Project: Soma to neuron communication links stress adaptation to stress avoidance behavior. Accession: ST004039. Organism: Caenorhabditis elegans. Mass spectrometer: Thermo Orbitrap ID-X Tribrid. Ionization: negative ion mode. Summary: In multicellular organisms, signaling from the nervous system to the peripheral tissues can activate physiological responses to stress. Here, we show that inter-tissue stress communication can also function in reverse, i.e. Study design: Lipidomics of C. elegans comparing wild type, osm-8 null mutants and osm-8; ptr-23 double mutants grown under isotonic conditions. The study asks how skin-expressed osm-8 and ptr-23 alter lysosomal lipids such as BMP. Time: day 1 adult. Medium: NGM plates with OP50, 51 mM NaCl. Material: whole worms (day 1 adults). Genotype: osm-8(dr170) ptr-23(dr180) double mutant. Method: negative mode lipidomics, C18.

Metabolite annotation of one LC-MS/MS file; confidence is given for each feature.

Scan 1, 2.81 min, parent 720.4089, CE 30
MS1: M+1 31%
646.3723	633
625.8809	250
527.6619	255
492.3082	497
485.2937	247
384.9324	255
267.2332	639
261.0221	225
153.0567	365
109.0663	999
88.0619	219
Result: Ion formula C35H63NO12P-; adduct and structure open. Class: Glycerophospholipids. Estimated probability 0.95.
Fragment ions: 646.3723 C32H57NO10P- loss of C3H6O2; 492.3082 C24H47NO7P-; 267.2332 C17H31O2-; 153.0567 C8H9O3-; 109.0663 C7H9O-

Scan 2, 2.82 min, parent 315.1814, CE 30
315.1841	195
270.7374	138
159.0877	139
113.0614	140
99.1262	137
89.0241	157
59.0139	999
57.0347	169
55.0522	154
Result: Ion formula C16H27O6-; adduct and structure open. Estimated probability 0.97.
Fragment ions: 315.1841 C16H27O6- (precursor); 113.0614 C6H9O2-; 89.0241 C3H5O3-; 59.0139 C2H3O2-; 57.0347 C3H5O-

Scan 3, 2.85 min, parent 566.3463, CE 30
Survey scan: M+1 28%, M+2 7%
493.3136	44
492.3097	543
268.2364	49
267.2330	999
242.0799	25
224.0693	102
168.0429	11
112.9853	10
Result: Ion formula C27H53NO9P-; adduct and structure open. Class: Glycerophospholipids. Estimated probability 1.00.
Fragment ions: 492.3097 C24H47NO7P- loss of C3H6O2; 267.2330 C17H31O2-; 224.0693 C7H15NO5P-

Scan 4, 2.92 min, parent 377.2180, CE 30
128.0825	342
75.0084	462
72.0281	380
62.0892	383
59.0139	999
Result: Ion formula C18H33O8-; adduct and structure open. Another ion of the same compound would help confirm this. Estimated probability 0.91.
Fragment ions: 75.0084 C2H3O3-; 59.0139 C2H3O2-

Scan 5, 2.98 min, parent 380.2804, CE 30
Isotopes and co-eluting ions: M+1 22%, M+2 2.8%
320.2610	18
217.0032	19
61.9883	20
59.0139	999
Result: Ion formula C22H38NO4-; adduct and structure open. Estimated probability 0.98.
Fragment ions: 59.0139 C2H3O2-

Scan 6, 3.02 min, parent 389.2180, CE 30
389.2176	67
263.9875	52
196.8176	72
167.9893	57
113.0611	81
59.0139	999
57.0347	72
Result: Ion formula C19H33O8-; adduct and structure open. Estimated probability 0.98.
Fragment ions: 389.2176 C19H33O8- (precursor); 113.0611 C6H9O2-; 59.0139 C2H3O2-; 57.0347 C3H5O-

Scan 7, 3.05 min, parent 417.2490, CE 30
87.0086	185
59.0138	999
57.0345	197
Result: Ion formula C21H37O8-; adduct and structure open. Estimated probability 0.96.
Fragment ions: 87.0086 C3H3O3-; 59.0138 C2H3O2-; 57.0345 C3H5O-

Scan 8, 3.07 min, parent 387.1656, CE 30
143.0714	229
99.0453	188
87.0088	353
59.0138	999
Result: Ion formula C18H27O9-; adduct and structure open. Estimated probability 0.99.
Fragment ions: 143.0714 C7H11O3-; 99.0453 C5H7O2-; 87.0088 C3H3O3-; 59.0138 C2H3O2-

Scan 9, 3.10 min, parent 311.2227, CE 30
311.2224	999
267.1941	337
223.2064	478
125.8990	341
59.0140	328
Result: Ion formula C18H31O4-; adduct and structure open. Estimated probability 0.97.
Fragment ions: 311.2224 C18H31O4- (precursor); 223.2064 C15H27O- loss of C3H4O3; 59.0140 C2H3O2-

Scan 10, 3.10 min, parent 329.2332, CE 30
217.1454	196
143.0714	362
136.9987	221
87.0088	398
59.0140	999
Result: Ion formula C18H33O5-; adduct and structure open. Estimated probability 0.90.
Fragment ions: 217.1454 C11H21O4- loss of C7H12O; 143.0714 C7H11O3- loss of C11H22O2; 87.0088 C3H3O3-; 59.0140 C2H3O2-

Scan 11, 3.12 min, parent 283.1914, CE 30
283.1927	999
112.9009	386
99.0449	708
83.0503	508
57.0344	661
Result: Ion formula C16H27O4-; adduct and structure open. Estimated probability 0.95.
Fragment ions: 283.1927 C16H27O4- (precursor); 99.0449 C5H7O2- loss of C11H20O2; 83.0503 C5H7O-; 57.0344 C3H5O-

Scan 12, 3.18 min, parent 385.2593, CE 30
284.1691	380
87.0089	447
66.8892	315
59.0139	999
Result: Ion formula C21H37O6-; adduct and structure open. Estimated probability 0.96.
Fragment ions: 87.0089 C3H3O3-; 59.0139 C2H3O2-
